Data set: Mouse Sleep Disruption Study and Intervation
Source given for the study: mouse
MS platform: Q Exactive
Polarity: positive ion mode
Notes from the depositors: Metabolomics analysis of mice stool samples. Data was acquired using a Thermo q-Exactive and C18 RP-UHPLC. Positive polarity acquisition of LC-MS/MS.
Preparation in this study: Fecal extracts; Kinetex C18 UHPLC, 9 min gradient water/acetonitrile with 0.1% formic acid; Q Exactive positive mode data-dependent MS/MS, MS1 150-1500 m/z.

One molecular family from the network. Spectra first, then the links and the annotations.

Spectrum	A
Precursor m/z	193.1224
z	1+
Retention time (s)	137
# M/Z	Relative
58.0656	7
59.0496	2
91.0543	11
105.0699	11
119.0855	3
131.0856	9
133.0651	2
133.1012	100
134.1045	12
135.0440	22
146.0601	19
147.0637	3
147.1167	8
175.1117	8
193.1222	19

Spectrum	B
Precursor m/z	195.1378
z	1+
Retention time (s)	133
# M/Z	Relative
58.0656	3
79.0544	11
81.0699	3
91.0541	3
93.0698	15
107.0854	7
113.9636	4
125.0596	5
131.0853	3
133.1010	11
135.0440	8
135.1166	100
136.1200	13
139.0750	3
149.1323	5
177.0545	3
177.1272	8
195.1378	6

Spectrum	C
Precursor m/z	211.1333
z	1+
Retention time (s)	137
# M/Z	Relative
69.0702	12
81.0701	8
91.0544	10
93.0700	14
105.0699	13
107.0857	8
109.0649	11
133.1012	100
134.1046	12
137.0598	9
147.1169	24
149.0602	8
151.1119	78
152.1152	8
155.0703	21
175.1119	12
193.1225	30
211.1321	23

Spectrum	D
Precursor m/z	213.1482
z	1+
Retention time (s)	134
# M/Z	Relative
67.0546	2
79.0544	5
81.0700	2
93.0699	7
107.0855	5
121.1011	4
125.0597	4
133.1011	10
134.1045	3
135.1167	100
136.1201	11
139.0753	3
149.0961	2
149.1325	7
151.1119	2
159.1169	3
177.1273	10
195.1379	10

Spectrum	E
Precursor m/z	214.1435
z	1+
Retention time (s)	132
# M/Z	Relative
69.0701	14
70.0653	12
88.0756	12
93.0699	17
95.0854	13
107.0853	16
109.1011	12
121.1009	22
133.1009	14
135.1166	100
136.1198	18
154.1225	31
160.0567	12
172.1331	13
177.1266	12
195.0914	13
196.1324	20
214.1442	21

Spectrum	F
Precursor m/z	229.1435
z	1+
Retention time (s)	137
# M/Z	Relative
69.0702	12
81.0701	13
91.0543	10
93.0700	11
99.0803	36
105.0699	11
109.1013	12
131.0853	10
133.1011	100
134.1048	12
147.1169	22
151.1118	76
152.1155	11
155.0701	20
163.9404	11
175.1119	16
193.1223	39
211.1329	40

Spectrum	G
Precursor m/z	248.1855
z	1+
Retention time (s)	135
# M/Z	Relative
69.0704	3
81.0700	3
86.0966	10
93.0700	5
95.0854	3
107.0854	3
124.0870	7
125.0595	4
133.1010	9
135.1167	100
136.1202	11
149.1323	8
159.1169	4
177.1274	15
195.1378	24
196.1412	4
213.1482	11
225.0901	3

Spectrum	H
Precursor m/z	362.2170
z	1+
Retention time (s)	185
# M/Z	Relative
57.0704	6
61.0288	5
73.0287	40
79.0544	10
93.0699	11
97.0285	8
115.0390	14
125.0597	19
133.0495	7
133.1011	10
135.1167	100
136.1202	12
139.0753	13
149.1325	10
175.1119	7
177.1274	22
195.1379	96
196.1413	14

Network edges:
C to F: +18.0102, +H2O
C to D: +2.0149, +H2
B to D: +18.0104, +H2O
D to G: +35.0373, +H5NO
D to H: +149.0688, +C5H11NO4
D to E: +0.9953, +N -CH
A to B: +2.0154, +H2

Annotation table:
C: C12H18O3, seen as [M+H]+. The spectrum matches Jasmonic acid, CCC=CCC1C(=O)CCC1CC(=O)O (MSI level 2). Isomers are not excluded. Class: Lipids and lipid-like molecules > Fatty Acyls.
F: Assigned ions: 211.1329 C12H19O3+, 193.1223 C12H17O2+, 151.1118 C10H15O+, 133.1011 C10H13+. Likely formula C12H20O4 ([M+H]+, ion C12H21O4+).
D: Composition C12H21O3+; not identified further.
B: Composition C12H19O2+; not identified further.
G: Likely formula C12H22O4 ([M+NH4]+, ion C12H26NO4+).
H: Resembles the [M+NH4]+ spectrum of 2-[2-[(Z)-pent-2-enyl]-3-[3,4,5-trihydroxy-6-(hydroxymethyl)oxan-2-yl]oxycyclopentyl]acetic acid (CCC=CCC1C(CC(=O)O)CCC1OC1OC(CO)C(O)C(O)C1O, m/z 392.2279); the precursor differs by -CH2O. So [M+NH4]+ of C17H28O7. The formula is firmer than the structure.
E: Composition C11H20NO3+; not identified further.
A: Fragments: 135.0440 C8H7O2+, 133.1012 C10H13+, 91.0543 C7H7+. Composition C12H17O2+; not identified further.
